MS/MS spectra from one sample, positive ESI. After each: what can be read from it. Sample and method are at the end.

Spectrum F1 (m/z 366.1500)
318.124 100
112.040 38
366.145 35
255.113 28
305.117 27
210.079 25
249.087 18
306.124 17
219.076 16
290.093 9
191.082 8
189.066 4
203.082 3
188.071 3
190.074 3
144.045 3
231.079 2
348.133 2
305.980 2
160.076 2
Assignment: No annotation. Retention time: 1854 s.

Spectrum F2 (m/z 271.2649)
271.263 100 C17H35O2+ (precursor)
57.071 55 C4H9+
103.076 38 C5H11O2+ (C12H24 lost)
71.086 29 C5H11+
69.071 21 C5H9+
117.091 20 C6H13O2+ (C11H22 lost)
83.086 18 C6H11+ (C11H24O2 lost)
85.102 17 C6H13+ (C11H22O2 lost)
97.102 12 C7H13+ (C10H22O2 lost)
55.055 12 C4H7+
236.070 10
81.071 9 C6H9+ (C11H26O2 lost)
121.101 7 C9H13+ (C8H22O2 lost)
111.081 7 C7H11O+ (C10H24O lost)
131.107 7 C7H15O2+ (C10H20 lost)
95.086 7 C7H11+ (C10H24O2 lost)
135.117 6 C10H15+ (C7H20O2 lost)
149.133 6 C11H17+ (C6H18O2 lost)
125.096 6 C8H13O+ (C9H22O lost)
73.066 6 C4H9O+ (C13H26O lost)
97.066 6 C6H9O+ (C11H26O lost)
89.060 3
Assignment: Likely formula C17H34O2 ([M+H]+, ion C17H35O2+). Retention time: 1855 s.
Possible structures for C17H34O2 [M+H]+ (probability): 0.38 Methyl hexadecanoate, CCCCCCCCCCCCCCCC(=O)OC | 0.62 not listed

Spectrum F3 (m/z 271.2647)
271.263 100 C17H35O2+ (precursor)
57.071 47 C4H9+
103.076 39 C5H11O2+ (C12H24 lost)
71.087 32 C5H11+
69.071 20 C5H9+
117.092 20 C6H13O2+ (C11H22 lost)
83.086 18 C6H11+ (C11H24O2 lost)
85.102 17 C6H13+ (C11H22O2 lost)
55.055 10 C4H7+
97.102 10 C7H13+ (C10H22O2 lost)
95.086 9 C7H11+ (C10H24O2 lost)
135.117 8 C10H15+ (C7H20O2 lost)
97.065 8 C6H9O+ (C11H26O lost)
236.071 8
81.071 7 C6H9+ (C11H26O2 lost)
149.133 7 C11H17+ (C6H18O2 lost)
73.066 5 C4H9O+ (C13H26O lost)
89.061 5
109.102 5 C8H13+ (C9H22O2 lost)
131.107 5 C7H15O2+ (C10H20 lost)
121.102 5 C9H13+ (C8H22O2 lost)
125.097 3 C8H13O+ (C9H22O lost)
Assignment: Likely formula C17H34O2 ([M+H]+, ion C17H35O2+). Retention time: 1857 s.
Possible structures for C17H34O2 [M+H]+ (probability): 0.38 Methyl hexadecanoate, CCCCCCCCCCCCCCCC(=O)OC | 0.62 not listed

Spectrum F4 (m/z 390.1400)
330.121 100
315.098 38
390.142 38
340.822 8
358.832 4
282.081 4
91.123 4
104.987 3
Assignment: Not annotated. Retention time: 1856 s.

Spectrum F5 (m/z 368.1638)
308.139 100 C18H18N3O2+ (C2H4O2 lost)
276.113 45 C17H14N3O+ (C3H8O3 lost)
292.108 31 C17H14N3O2+ (C3H8O2 lost)
233.107 24 C16H13N2+ (C4H9NO4 lost)
307.131 21 C18H17N3O2+•
259.087 20 C17H11N2O+ (C3H11NO3 lost)
291.113 19 C18H15N2O2+ (C2H7NO2 lost)
368.160 15 C20H22N3O4+ (precursor)
130.065 10 C9H8N+
172.076 9 C11H10NO+ (C9H12N2O3 lost)
190.086 8 C11H12NO2+ (C9H10N2O2 lost)
264.126 7
263.118 7 C17H15N2O+ (C3H7NO3 lost)
248.094 6
320.139 5 C19H18N3O2+ (CH4O2 lost)
271.086 4 C18H11N2O+ (C2H11NO3 lost)
207.092 3
144.081 3
231.092 3
118.065 3
288.113 2
112.040 2
Assignment: Likely formula C20H21N3O4 ([M+H]+, ion C20H22N3O4+). Retention time: 1855 s.

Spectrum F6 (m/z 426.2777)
409.249 100 C25H33N2O3+ (NH3 lost)
380.270 96 C24H34N3O+ (CH2O2 lost)
175.087 84 C10H11N2O+
408.265 70 C25H34N3O2+ (H2O lost)
234.185 39 C15H24NO+ (C10H12N2O2 lost)
381.254 35 C24H33N2O2+ (CH3NO lost)
177.066 17 C9H9N2O2+
426.277 13 C25H36N3O3+ (precursor)
349.251 11 C20H33N2O3+ (C5H3N lost)
391.239 11 C25H31N2O2+ (H2O + NH3 lost)
161.071 11 C9H9N2O+
248.201 9 C16H26NO+ (C9H10N2O2 lost)
394.251 9 C24H32N3O2+ (CH4O lost)
366.254 7 C23H32N3O+ (C2H4O2 lost)
316.227 5 C20H30NO2+ (C5H6N2O lost)
365.259 4 C24H33N2O+ (CH3NO2 lost)
206.192 4
363.246 4
250.218 4
377.225 3
376.239 3
178.124 3
Assignment: Ion formula C25H36N3O3+; adduct and structure open. Retention time: 1858 s.

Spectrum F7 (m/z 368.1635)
308.139 100 C18H18N3O2+ (C2H4O2 lost)
276.113 42 C17H14N3O+ (C3H8O3 lost)
292.108 31 C17H14N3O2+ (C3H8O2 lost)
233.107 23 C16H13N2+ (C4H9NO4 lost)
307.132 22 C18H17N3O2+•
259.087 20 C17H11N2O+ (C3H11NO3 lost)
291.113 18 C18H15N2O2+ (C2H7NO2 lost)
368.160 16 C20H22N3O4+ (precursor)
130.065 11 C9H8N+
172.076 8 C11H10NO+ (C9H12N2O3 lost)
190.086 8 C11H12NO2+ (C9H10N2O2 lost)
263.118 8 C17H15N2O+ (C3H7NO3 lost)
264.126 7
248.095 6
320.139 5 C19H18N3O2+ (CH4O2 lost)
207.092 4
271.085 3
288.113 3
112.040 3
144.081 3
231.091 2
260.094 2
Assignment: Likely formula C20H21N3O4 ([M+H]+, ion C20H22N3O4+). Retention time: 1857 s.

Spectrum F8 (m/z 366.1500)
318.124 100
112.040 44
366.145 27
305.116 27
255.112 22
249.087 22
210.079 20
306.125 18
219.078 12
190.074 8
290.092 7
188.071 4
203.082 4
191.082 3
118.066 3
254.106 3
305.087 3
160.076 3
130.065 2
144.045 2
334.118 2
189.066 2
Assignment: No confident match or formula. Retention time: 1855 s.

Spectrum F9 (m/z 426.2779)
409.249 100 C25H33N2O3+ (NH3 lost)
380.269 92 C24H34N3O+ (CH2O2 lost)
175.087 79 C10H11N2O+
408.265 66 C25H34N3O2+ (H2O lost)
234.185 40 C15H24NO+ (C10H12N2O2 lost)
381.253 33 C24H33N2O2+ (CH3NO lost)
177.066 16 C9H9N2O2+
426.278 11 C25H36N3O3+ (precursor)
391.238 11 C25H31N2O2+ (H2O + NH3 lost)
349.252 10
161.071 9 C9H9N2O+
394.251 9 C24H32N3O2+ (CH4O lost)
248.201 9 C16H26NO+ (C9H10N2O2 lost)
366.254 8 C23H32N3O+ (C2H4O2 lost)
365.259 5 C24H33N2O+ (CH3NO2 lost)
363.243 5 C24H31N2O+ (CH5NO2 lost)
377.223 4 C24H29N2O2+ (CH7NO lost)
316.228 4
178.123 4
206.191 3
Assignment: Ion formula C25H36N3O3+; adduct and structure open. Retention time: 1855 s.

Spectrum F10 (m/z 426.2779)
409.249 100 C25H33N2O3+ (NH3 lost)
380.270 92 C24H34N3O+ (CH2O2 lost)
175.087 75 C10H11N2O+
408.265 64 C25H34N3O2+ (H2O lost)
234.185 36 C15H24NO+ (C10H12N2O2 lost)
381.254 32 C24H33N2O2+ (CH3NO lost)
177.066 14 C9H9N2O2+
426.278 11 C25H36N3O3+ (precursor)
391.237 9 C25H31N2O2+ (H2O + NH3 lost)
349.251 9 C20H33N2O3+ (C5H3N lost)
248.201 9 C16H26NO+ (C9H10N2O2 lost)
394.251 8 C24H32N3O2+ (CH4O lost)
161.071 8 C9H9N2O+
366.255 6 C23H32N3O+ (C2H4O2 lost)
316.226 5 C20H30NO2+ (C5H6N2O lost)
363.244 5 C24H31N2O+ (CH5NO2 lost)
365.261 4 C24H33N2O+ (CH3NO2 lost)
206.191 4 C14H24N+
376.238 4
377.223 3
178.123 3
348.244 3
Assignment: Ion formula C25H36N3O3+; adduct and structure open. Retention time: 1857 s.

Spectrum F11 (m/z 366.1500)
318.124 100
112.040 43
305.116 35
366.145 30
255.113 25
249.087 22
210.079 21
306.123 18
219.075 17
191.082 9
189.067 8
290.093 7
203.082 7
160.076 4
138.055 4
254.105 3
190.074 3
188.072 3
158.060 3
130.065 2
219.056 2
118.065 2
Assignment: No annotation. Retention time: 1857 s.

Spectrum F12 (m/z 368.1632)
308.139 100 C18H18N3O2+ (C2H4O2 lost)
276.113 44 C17H14N3O+ (C3H8O3 lost)
292.108 31 C17H14N3O2+ (C3H8O2 lost)
233.107 23 C16H13N2+ (C4H9NO4 lost)
259.087 21 C17H11N2O+ (C3H11NO3 lost)
307.132 20 C18H17N3O2+•
291.113 19 C18H15N2O2+ (C2H7NO2 lost)
368.160 16 C20H22N3O4+ (precursor)
130.065 11 C9H8N+
172.076 8 C11H10NO+ (C9H12N2O3 lost)
190.087 8 C11H12NO2+ (C9H10N2O2 lost)
264.126 7
263.118 7 C17H15N2O+ (C3H7NO3 lost)
248.094 6
320.140 5 C19H18N3O2+ (CH4O2 lost)
144.081 3
249.102 3
271.087 3
288.113 3
118.066 2
243.092 2
207.090 2
Assignment: Likely formula C20H21N3O4 ([M+H]+, ion C20H22N3O4+). Retention time: 1858 s.

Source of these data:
Source: Streptomyces coelicolor
Instrument: Diones UltiMate 3000
Study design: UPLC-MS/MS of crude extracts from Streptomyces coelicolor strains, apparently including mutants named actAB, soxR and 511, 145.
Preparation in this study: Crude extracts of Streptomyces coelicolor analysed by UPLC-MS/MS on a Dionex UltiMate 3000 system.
Study: Streptomyces data August 2019
